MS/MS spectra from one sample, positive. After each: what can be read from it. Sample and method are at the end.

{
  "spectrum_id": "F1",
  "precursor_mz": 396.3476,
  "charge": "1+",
  "peak_list": [[186.1492, 100, "C10H20NO2+"], [154.1230, 67, "C9H16NO+"], [214.2171, 25, "C13H28NO+"], [109.1014, 11, "C8H13+"], [95.0856, 6, "C7H11+"]]
}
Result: Likely formula C24H45NO3 ([M+H]+, ion C24H46NO3+). Retention 11.5 min.
Possible structures for C24H45NO3 [M+H]+ (probability): CCCCCCCCCCCCCCC(=O)NCC1(CC(=O)O)CCCCC1 (in silico): 0.09; CCCCCCCCCCCCCC(=O)NCC1(CC(=O)OC)CCCCC1 (in silico): 0.03; none of these: 0.88

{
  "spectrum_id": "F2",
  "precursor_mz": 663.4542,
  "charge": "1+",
  "peak_list": [[495.2668, 100, "C30H40O4P+"], [439.2041, 61, "C26H32O4P+"], [551.3293, 53, "C34H48O4P+"], [383.1412, 35, "C22H24O4P+"], [607.3918, 29, "C38H56O4P+ (loss of C4H8)"], [327.0789, 21], [663.4550, 7, "precursor"]]
}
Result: [M+H]+ of Tris(2,4-di-tert-butylphenyl)phosphate (C42H63O4P); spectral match. CC(C)(C)c1ccc(OP(=O)(Oc2ccc(C(C)(C)C)cc2C(C)(C)C)Oc2ccc(C(C)(C)C)cc2C(C)(C)C)c(C(C)(C)C)c1. Compound class: Organic phosphoric acids and derivatives. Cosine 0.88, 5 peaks. Retention 11.6 min.

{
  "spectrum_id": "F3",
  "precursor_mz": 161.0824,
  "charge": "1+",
  "peak_list": [[120.0559, 100, "C6H6N3+ (loss of C2H3N)"], [161.0826, 70, "precursor"], [121.0638, 46, "C6H7N3+•"], [138.0665, 24], [93.0450, 18, "C5H5N2+ (loss of C3H4N2)"], [79.0294, 15, "C4H3N2+ (loss of C4H6N2)"], [134.0718, 8, "C7H8N3+ (loss of HCN)"]]
}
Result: Ion formula C8H9N4+; adduct and structure open. Retention 11.6 min.

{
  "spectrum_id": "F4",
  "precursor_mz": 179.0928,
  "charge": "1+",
  "peak_list": [[137.0824, 100, "C6H9N4+ (loss of C2H2O)"], [179.0933, 24, "precursor"], [95.0606, 22, "C5H7N2+ (loss of C3H4N2O)"], [138.0664, 6, "C6H8N3O+ (loss of C2H3N)"], [120.0558, 6, "C6H6N3+ (loss of C2H5NO)"], [97.0398, 5, "C4H5N2O+ (loss of C4H6N2)"], [161.0825, 5, "C8H9N4+ (loss of H2O)"], [110.0716, 5, "C5H8N3+ (loss of C3H3NO)"], [138.1025, 5], [96.0558, 4, "C4H6N3+ (loss of C4H5NO)"]]
}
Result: Ion formula C8H11N4O+; adduct and structure open. Retention 11.6 min.

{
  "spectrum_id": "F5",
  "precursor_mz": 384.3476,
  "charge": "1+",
  "peak_list": [[172.1335, 100, "C9H18NO2+"], [173.1176, 97, "C9H17O3+"], [338.3422, 88, "C22H44NO+ (loss of CH2O2)"], [109.1015, 76, "C8H13+"], [97.1015, 35, "C7H13+"], [83.0859, 29, "C6H11+"], [155.1065, 27, "C9H15O2+"], [321.3170, 27, "C22H41O+ (loss of CH5NO2)"], [303.3050, 23, "C22H39+ (loss of CH7NO3)"], [95.0858, 21, "C7H11+"], [81.0702, 19, "C6H9+"], [200.2374, 16, "C13H30N+"], [111.0809, 15, "C7H11O+"], [135.1171, 15, "C10H15+"], [114.0913, 13, "C6H12NO+"], [111.1173, 12, "C8H15+"], [107.0858, 12, "C8H11+"], [128.1072, 12, "C7H14NO+"]]
}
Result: Ion formula C23H46NO3+; adduct and structure open. Retention 11.6 min.

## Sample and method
Source given for the study: environmental samples
Instrument: Q Exactive
This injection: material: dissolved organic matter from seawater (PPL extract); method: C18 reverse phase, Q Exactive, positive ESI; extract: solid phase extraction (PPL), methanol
Title: Lab ETNP 2017 and 2018
